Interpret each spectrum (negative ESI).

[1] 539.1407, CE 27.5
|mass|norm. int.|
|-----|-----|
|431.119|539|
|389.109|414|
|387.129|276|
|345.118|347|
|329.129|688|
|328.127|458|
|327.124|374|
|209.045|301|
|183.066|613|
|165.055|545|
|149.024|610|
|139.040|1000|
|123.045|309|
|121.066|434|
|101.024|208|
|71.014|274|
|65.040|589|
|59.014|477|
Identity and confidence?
Likely formula C24H28O14 ([M-H]-, ion C24H27O14-).

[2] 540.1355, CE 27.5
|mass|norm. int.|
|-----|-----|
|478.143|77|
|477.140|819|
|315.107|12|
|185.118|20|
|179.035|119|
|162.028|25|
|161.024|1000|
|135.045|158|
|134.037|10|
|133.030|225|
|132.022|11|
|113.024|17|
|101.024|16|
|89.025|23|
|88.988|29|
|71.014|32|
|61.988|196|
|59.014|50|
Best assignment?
Formula only (level 4): ion C23H26NO14-; adduct uncertain.

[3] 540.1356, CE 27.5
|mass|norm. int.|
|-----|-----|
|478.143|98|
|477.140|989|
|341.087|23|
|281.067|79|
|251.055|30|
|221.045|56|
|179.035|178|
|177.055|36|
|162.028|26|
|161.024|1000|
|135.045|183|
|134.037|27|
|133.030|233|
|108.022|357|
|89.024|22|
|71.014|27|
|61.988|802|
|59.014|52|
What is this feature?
No confident match or formula.

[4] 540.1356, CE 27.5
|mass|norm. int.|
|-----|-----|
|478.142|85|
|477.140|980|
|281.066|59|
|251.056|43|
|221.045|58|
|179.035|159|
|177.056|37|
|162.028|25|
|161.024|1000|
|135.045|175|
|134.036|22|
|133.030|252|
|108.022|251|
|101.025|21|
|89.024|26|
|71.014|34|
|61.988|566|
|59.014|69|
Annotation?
Unassigned.

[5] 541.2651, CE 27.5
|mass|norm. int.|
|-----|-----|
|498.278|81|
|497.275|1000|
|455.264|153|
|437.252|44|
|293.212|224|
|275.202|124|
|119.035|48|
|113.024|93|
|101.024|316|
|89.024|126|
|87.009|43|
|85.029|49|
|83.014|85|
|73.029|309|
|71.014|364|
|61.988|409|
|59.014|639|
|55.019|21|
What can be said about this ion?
Assigned ions: 497.275 C26H41O9-, 293.212 C18H29O3-, 101.024 C4H5O3-, 73.029 C3H5O2-, 71.014 C3H3O2-, 59.014 C2H3O2-. The ion is C27H41O11-.

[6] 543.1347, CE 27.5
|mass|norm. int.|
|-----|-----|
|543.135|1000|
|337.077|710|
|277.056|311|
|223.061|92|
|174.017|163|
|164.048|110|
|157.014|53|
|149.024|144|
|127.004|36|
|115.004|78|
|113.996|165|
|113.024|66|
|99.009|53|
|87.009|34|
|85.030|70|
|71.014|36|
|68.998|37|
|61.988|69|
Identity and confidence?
Likely formula C23H28O15 ([M-H]-, ion C23H27O15-).

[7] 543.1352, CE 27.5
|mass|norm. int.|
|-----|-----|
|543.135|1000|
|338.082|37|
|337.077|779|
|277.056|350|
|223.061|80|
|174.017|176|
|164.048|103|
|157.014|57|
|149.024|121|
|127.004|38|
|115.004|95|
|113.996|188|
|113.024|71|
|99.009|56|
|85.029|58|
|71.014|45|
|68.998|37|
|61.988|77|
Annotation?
Likely formula C23H28O15 ([M-H]-, ion C23H27O15-).

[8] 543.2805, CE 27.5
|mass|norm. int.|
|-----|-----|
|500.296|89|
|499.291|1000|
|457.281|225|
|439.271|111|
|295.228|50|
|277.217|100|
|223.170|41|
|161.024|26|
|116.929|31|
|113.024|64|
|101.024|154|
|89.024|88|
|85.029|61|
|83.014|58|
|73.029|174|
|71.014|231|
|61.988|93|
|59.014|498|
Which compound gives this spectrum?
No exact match. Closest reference: a known compound, C=C1C(OC2OC(CO)C(O)C(O)C2O)CC2C(C)(C)C(O)CCC2(C)C1CCC(C)=CCOC(=O)CC(=O)O ([M-H]- 569.2967), shifted by -26.0157 (-C2H2). That gives C27H44O11 ([M-H]-). Treat the relationship as a lead only.

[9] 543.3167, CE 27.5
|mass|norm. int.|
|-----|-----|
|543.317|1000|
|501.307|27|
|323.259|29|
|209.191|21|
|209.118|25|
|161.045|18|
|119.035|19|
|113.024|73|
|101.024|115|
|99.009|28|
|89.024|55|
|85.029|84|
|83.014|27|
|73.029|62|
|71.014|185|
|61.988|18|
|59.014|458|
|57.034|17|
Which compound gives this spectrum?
Main product ions: 71.014 C3H3O2-, 59.014 C2H3O2-. Likely formula C28H48O10 ([M-H]-, ion C28H47O10-).

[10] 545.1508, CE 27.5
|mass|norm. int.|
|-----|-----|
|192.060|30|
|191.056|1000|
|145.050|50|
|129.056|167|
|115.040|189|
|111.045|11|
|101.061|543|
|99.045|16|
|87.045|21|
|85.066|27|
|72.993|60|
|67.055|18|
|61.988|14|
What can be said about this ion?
Fragments: 191.056 C7H11O6-, 145.050 C6H9O4-, 129.056 C6H9O3-, 115.040 C5H7O3-, 101.061 C5H9O2-, 72.993 C2HO3-. Ion C23H29O15-; neutral C23H30O15, RDBE 9; structure open.

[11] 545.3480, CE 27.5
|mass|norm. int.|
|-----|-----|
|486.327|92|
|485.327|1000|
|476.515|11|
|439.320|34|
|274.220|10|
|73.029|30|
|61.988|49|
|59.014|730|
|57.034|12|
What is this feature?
Fragments: 485.327 C30H45O5-, 59.014 C2H3O2-. The ion is C32H49O7-.

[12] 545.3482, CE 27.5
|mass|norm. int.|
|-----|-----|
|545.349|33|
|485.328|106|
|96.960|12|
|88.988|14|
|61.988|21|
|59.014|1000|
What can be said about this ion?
The ion is C32H49O7-.

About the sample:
Species named by the depositors: Forsythia viridissima
Mass spectrometer: Q Exactive
Data set: Reference metabolome of Forsythia viridissima, several tissues, redundant spectra removed
